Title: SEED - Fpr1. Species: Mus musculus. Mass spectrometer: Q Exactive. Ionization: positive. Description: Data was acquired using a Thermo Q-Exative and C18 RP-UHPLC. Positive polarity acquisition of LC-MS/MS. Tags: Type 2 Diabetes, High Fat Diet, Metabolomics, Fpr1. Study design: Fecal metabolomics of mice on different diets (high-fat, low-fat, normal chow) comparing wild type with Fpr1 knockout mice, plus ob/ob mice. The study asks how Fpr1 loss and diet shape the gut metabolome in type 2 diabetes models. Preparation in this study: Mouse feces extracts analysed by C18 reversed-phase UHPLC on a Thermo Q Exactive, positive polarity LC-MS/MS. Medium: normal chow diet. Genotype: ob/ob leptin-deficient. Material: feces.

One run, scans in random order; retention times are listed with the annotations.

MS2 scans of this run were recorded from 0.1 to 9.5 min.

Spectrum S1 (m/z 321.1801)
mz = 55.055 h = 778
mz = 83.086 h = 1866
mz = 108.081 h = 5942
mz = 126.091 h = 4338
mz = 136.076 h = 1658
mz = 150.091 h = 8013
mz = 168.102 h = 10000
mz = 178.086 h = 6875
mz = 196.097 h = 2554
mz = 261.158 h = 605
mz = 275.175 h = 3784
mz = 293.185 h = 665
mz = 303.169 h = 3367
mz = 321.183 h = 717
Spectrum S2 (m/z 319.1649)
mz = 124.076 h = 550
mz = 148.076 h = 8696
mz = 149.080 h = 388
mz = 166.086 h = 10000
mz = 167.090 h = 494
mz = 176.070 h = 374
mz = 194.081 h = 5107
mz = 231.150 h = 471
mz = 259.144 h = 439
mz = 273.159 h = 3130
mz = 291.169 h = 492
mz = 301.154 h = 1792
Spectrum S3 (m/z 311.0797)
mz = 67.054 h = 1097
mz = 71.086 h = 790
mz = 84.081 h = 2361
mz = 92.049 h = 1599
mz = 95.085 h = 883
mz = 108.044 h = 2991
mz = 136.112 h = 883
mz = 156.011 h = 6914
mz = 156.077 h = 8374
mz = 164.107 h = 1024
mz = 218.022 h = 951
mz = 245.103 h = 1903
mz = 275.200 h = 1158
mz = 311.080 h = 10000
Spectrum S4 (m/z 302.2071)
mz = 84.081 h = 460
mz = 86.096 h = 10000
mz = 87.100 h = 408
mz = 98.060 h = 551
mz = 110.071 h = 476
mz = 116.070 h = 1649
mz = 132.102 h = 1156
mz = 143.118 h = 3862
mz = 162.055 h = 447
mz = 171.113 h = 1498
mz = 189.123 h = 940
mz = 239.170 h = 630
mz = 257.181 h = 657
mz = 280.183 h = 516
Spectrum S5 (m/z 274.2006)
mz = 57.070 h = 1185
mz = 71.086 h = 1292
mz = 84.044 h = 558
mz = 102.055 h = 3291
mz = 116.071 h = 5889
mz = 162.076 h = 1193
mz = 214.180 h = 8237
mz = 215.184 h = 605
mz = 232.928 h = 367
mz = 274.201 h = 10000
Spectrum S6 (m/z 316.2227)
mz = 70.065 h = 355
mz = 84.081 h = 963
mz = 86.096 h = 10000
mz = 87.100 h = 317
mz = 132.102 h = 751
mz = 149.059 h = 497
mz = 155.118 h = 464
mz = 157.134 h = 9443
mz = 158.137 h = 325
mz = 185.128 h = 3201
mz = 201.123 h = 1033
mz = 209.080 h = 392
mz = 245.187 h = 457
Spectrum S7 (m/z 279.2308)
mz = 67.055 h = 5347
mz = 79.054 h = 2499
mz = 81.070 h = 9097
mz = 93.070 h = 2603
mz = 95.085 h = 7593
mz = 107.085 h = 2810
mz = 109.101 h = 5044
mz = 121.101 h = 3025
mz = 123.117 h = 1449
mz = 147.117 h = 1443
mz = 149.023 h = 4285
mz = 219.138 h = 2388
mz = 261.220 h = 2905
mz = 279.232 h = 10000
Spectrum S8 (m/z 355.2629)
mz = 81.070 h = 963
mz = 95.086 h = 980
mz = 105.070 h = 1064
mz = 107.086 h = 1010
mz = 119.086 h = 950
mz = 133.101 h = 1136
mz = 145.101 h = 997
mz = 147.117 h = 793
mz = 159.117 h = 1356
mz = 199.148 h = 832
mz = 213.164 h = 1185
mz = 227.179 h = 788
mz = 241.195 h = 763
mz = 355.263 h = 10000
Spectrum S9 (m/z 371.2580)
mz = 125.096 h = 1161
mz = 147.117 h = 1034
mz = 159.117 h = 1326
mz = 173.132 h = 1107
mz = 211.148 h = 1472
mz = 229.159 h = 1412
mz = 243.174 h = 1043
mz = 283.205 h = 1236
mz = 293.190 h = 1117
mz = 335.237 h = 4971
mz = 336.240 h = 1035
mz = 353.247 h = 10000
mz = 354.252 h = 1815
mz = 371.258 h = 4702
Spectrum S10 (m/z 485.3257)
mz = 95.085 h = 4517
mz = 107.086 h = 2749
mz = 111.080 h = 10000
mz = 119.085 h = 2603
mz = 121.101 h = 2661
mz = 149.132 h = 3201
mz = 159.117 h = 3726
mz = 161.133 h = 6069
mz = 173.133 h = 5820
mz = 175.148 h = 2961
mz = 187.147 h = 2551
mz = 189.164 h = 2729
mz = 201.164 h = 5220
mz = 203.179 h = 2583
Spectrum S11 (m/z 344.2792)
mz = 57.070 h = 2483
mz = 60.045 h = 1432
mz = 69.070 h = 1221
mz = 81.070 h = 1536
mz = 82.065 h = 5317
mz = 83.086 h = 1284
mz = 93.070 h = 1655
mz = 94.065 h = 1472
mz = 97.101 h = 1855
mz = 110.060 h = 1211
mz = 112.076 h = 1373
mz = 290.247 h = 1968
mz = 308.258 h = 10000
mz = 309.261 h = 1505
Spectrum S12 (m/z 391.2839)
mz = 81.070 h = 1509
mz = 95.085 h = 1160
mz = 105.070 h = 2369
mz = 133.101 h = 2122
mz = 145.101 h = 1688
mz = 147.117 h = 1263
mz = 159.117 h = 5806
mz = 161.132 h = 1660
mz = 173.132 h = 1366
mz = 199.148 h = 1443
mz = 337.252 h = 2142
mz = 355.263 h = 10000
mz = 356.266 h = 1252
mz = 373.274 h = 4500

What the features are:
S1 (321.1801): Ion C17H25N2O4+, likely [M+H]+ of C17H24N2O4; structure open. tR 3.7 min.
Peaks:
55.055 = C4H7+
83.086 = C6H11+
108.081 = C7H10N+
126.091 = C7H12NO+
136.076 = C8H10NO+
150.091 = C9H12NO+
168.102 = C9H14NO2+
178.086 = C10H12NO2+
196.097 = C10H14NO3+
275.175 = C16H23N2O2+ loss of CH2O2
293.185 = C16H25N2O3+ loss of CO
303.169 = C17H23N2O3+ loss of H2O
321.183 = C17H25N2O4+ (precursor)
S2 (319.1649): Ion C17H23N2O4+, likely [M+H]+ of C17H22N2O4; structure open. tR 3.5 min.
Peaks:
124.076 = C7H10NO+
148.076 = C9H10NO+
166.086 = C9H12NO2+
194.081 = C10H12NO3+
231.150 = C14H19N2O+ loss of C3H4O3
259.144 = C15H19N2O2+ loss of C2H4O2
273.159 = C16H21N2O2+ loss of CH2O2
301.154 = C17H21N2O3+ loss of H2O
S3 (311.0797): Formula C12H14N4O4S, ion [M+H]+. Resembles Sulfadimethoxine (COc1cc(NS(=O)(=O)c2ccc(N)cc2)nc(OC)n1) but not peak for peak; possibly an isomer. Ambiguous: Sulfadoxine (COc1ncnc(NS(=O)(=O)c2ccc(N)cc2)c1OC) fits too. tR 3.8 min.
Peaks:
92.049 = C6H6N+
108.044 = C6H6NO+
156.011 = C6H6NO2S+
156.077 = C6H10N3O2+
218.022 = C6H8N3O4S+ loss of C6H7N
245.103 = C12H13N4O2+ loss of H2O2S
311.080 = C12H15N4O4S+ (precursor)
S4 (302.2071): Ion C14H28N3O4+, likely [M+H]+ of C14H27N3O4; structure open. tR 2.7 min.
Peaks:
84.081 = C5H10N+
86.096 = C5H12N+
98.060 = C5H8NO+
110.071 = C5H8N3+
116.070 = C5H10NO2+
132.102 = C6H14NO2+
143.118 = C7H15N2O+
162.055 = C9H8NO2+
171.113 = C8H15N2O2+
189.123 = C8H17N2O3+
S5 (274.2006): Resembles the [M+H]+ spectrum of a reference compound (CCCCCCCCNC(CC(=O)O)C(=O)O, m/z 246.1700); the precursor differs by +C2H4. (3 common, 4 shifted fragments) That gives C14H27NO4 ([M+H]+). The scaffold is a hypothesis. tR 3.2 min.
Peaks:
57.070 = C4H9+
71.086 = C5H11+
84.044 = C4H6NO+
102.055 = C4H8NO2+
116.071 = C5H10NO2+
162.076 = C6H12NO4+
214.180 = C12H24NO2+ loss of C2H4O2
274.201 = C14H28NO4+ (precursor)
S6 (316.2227): Ion C15H30N3O4+, likely [M+H]+ of C15H29N3O4; structure open. tR 2.7 min.
Peaks:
84.081 = C5H10N+
86.096 = C5H12N+
132.102 = C6H14NO2+
149.059 = C9H9O2+
155.118 = C8H15N2O+
157.134 = C8H17N2O+
185.128 = C9H17N2O2+
201.123 = C9H17N2O3+
Possible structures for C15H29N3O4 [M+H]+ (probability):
0.08 Ala-Ile-Ile, CCC(C)C(NC(=O)C(NC(=O)C(C)N)C(C)CC)C(=O)O
0.06 Ala-Ile-Leu, CCC(C)C(NC(=O)C(C)N)C(=O)NC(CC(C)C)C(=O)O
0.05 Ala-Leu-Ile, CCC(C)C(NC(=O)C(CC(C)C)NC(=O)C(C)N)C(=O)O
0.03 Ala-Leu-Leu, CC(C)CC(NC(=O)C(CC(C)C)NC(=O)C(C)N)C(=O)O
0.78 other
S7 (279.2308): Ion formula C18H31O2+; adduct and structure open. tR 4.4 min.
Peaks:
67.055 = C5H7+
79.054 = C6H7+
81.070 = C6H9+
93.070 = C7H9+
95.085 = C7H11+
107.085 = C8H11+
109.101 = C8H13+
121.101 = C9H13+
123.117 = C9H15+
147.117 = C11H15+
279.232 = C18H31O2+ (precursor)
S8 (355.2629): Ion formula C24H35O2+; adduct and structure open. May be an in-source fragment. tR 4.3 min.
Peaks:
81.070 = C6H9+
95.086 = C7H11+
105.070 = C8H9+
107.086 = C8H11+
119.086 = C9H11+
133.101 = C10H13+
145.101 = C11H13+
147.117 = C11H15+
159.117 = C12H15+
199.148 = C15H19+
213.164 = C16H21+
227.179 = C17H23+
241.195 = C18H25+
355.263 = C24H35O2+ (precursor)
S9 (371.2580): Ion formula C24H35O3+; adduct and structure open. tR 4.7 min.
Peaks:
125.096 = C8H13O+
147.117 = C11H15+
159.117 = C12H15+
173.132 = C13H17+
211.148 = C16H19+
229.159 = C16H21O+
243.174 = C17H23O+
283.205 = C20H27O+ loss of C4H8O2
293.190 = C21H25O+ loss of C3H10O2
335.237 = C24H31O+ loss of 2 H2O
353.247 = C24H33O2+ loss of H2O
371.258 = C24H35O3+ (precursor)
S10 (485.3257): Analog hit: Asiatic Acid | CC1CCC2(C(=O)O)CCC3(C)C(=CCC4C5(C)CC(O)C(O)C(C)(CO)C5CCC43C)C2C1C | [M+H-H2O]+ | delta +13.9793 | +O -H2. 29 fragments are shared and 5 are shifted. That gives C30H45O5+. Treat the relationship as a lead only. tR 4.6 min.
Peaks:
95.085 = C7H11+
107.086 = C8H11+
119.085 = C9H11+
121.101 = C9H13+
149.132 = C11H17+
159.117 = C12H15+
161.133 = C12H17+
173.133 = C13H17+
175.148 = C13H19+
187.147 = C14H19+
189.164 = C14H21+
201.164 = C15H21+
203.179 = C15H23+
S11 (344.2792): Ion formula C19H38NO4+; adduct and structure open. tR 3.9 min.
Peaks:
57.070 = C4H9+
60.045 = C2H6NO+
69.070 = C5H9+
81.070 = C6H9+
82.065 = C5H8N+
83.086 = C6H11+
93.070 = C7H9+
94.065 = C6H8N+
97.101 = C7H13+
110.060 = C6H8NO+
112.076 = C6H10NO+
290.247 = C19H32NO+ loss of 3 H2O
308.258 = C19H34NO2+ loss of 2 H2O
S12 (391.2839): Ion C24H39O4+, likely [M+H]+ of C24H38O4; structure open. tR 4.7 min.
Peaks:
81.070 = C6H9+
95.085 = C7H11+
105.070 = C8H9+
133.101 = C10H13+
145.101 = C11H13+
147.117 = C11H15+
159.117 = C12H15+
161.132 = C12H17+
173.132 = C13H17+
199.148 = C15H19+
337.252 = C24H33O+ loss of 3 H2O
355.263 = C24H35O2+ loss of 2 H2O
373.274 = C24H37O3+ loss of H2O
Possible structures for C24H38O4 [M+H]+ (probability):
0.09 CC(CCC(=O)O)C1CCC2C3CC(=O)C4CC(O)CCC4(C)C3CCC12C
0.05 3beta,7beta-Dihydroxychol-5-en-24-oic Acid, CC(CCC(=O)O)C1CCC2C3C(O)C=C4CC(O)CCC4(C)C3CCC12C
0.86 other
